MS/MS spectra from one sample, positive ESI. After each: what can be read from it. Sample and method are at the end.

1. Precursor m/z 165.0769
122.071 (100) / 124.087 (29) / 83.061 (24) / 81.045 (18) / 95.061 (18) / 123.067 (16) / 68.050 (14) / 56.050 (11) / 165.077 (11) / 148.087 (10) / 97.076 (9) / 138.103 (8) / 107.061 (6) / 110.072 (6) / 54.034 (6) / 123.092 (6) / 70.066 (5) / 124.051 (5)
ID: Ion formula C7H9N4O+; adduct and structure open. RT 16.9 min.
Assigned peaks: 54.034 C3H4N+ (C4H5N3O lost); 56.050 C3H6N+ (C4H3N3O lost); 68.050 C4H6N+ (C3H3N3O lost); 70.066 C4H8N+ (C3HN3O lost); 81.045 C4H5N2+ (C3H4N2O lost); 83.061 C4H7N2+ (C3H2N2O lost); 95.061 C5H7N2+ (C2H2N2O lost); 97.076 C5H9N2+ (C2N2O lost); 107.061 C6H7N2+ (CH2N2O lost); 110.072 C5H8N3+ (C2HNO lost); 122.071 C6H8N3+ (HNCO lost); 123.067 C5H7N4+ (C2H2O lost); 124.051 C5H6N3O+ (C2H3N lost); 165.077 precursor

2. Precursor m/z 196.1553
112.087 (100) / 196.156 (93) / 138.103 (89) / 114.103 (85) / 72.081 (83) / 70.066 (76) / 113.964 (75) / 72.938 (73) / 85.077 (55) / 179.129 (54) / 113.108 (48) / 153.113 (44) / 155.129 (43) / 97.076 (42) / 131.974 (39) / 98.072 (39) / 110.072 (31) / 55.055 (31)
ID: Ion formula C9H18N5+; adduct and structure open. RT 17.1 min.
Assigned peaks: 55.055 C4H7+ (C5H11N5 lost); 70.066 C4H8N+ (C5H10N4 lost); 72.081 C4H10N+ (C5H8N4 lost); 85.077 C4H9N2+ (C5H9N3 lost); 97.076 C5H9N2+ (C4H9N3 lost); 98.072 C4H8N3+ (C5H10N2 lost); 110.072 C5H8N3+ (C4H10N2 lost); 112.087 C5H10N3+ (C4H8N2 lost); 113.108 C6H13N2+ (C3H5N3 lost); 114.103 C5H12N3+ (C4H6N2 lost); 138.103 C7H12N3+ (C2H6N2 lost); 153.113 C7H13N4+ (C2H5N lost); 155.129 C7H15N4+ (C2H3N lost); 179.129 C9H15N4+ (NH3 lost); 196.156 precursor

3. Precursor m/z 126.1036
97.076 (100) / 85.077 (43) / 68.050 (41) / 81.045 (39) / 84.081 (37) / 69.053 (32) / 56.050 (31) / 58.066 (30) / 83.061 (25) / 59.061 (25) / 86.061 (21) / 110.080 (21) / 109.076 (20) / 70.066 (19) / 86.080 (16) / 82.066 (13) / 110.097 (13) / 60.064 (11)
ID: Ion formula C6H12N3+; adduct and structure open. RT 17.1 min.
Assigned peaks: 56.050 C3H6N+ (C3H6N2 lost); 58.066 C3H8N+ (C3H4N2 lost); 59.061 C2H7N2+ (C4H5N lost); 68.050 C4H6N+ (C2H6N2 lost); 70.066 C4H8N+ (C2H4N2 lost); 81.045 C4H5N2+ (C2H7N lost); 82.066 C5H8N+ (CH4N2 lost); 83.061 C4H7N2+ (C2H5N lost); 84.081 C5H10N+ (CH2N2 lost); 85.077 C4H9N2+ (C2H3N lost); 97.076 C5H9N2+ (CH3N lost); 109.076 C6H9N2+ (NH3 lost)

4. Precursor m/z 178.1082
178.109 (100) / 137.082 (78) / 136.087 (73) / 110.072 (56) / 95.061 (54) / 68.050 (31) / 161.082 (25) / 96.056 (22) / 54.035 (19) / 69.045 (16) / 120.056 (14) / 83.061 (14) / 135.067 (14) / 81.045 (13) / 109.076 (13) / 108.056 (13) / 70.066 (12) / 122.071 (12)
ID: No confident match or formula. RT 20.6 min.

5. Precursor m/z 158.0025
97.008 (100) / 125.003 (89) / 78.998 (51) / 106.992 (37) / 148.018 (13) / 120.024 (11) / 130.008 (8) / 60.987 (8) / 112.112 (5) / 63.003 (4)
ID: Unassigned. RT 22.1 min.

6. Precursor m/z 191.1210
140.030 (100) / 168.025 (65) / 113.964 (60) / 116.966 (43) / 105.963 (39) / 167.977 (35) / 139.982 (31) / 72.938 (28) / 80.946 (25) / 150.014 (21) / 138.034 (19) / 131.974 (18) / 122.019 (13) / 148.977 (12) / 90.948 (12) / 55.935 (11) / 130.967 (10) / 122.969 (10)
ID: Not annotated. RT 22.6 min.

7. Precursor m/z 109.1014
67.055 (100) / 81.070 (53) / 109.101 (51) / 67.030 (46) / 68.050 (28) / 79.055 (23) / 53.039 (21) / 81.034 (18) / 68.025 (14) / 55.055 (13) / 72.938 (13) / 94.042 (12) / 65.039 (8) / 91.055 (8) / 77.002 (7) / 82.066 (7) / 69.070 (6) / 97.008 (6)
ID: Ion formula C8H13+; adduct and structure open. RT 24.8 min.
Assigned peaks: 53.039 C4H5+ (C4H8 lost); 55.055 C4H7+ (C4H6 lost); 65.039 C5H5+ (C3H8 lost); 67.055 C5H7+ (C3H6 lost); 69.070 C5H9+ (C3H4 lost); 79.055 C6H7+ (C2H6 lost); 81.070 C6H9+ (C2H4 lost); 109.101 precursor

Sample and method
Sample origin: Arabidopsis thaliana
Mass spectrometer: Q Exactive
Genotype: sulfotransferase 2a mutant
Time: 3 h after wounding
Extract: methanol-water (1:1)
Method: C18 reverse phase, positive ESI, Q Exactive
Treatment: wounding
Material: leaves
Setting: far-red enriched light
Study: Athaliana WT mutant 0-6h positive mode
MassIVE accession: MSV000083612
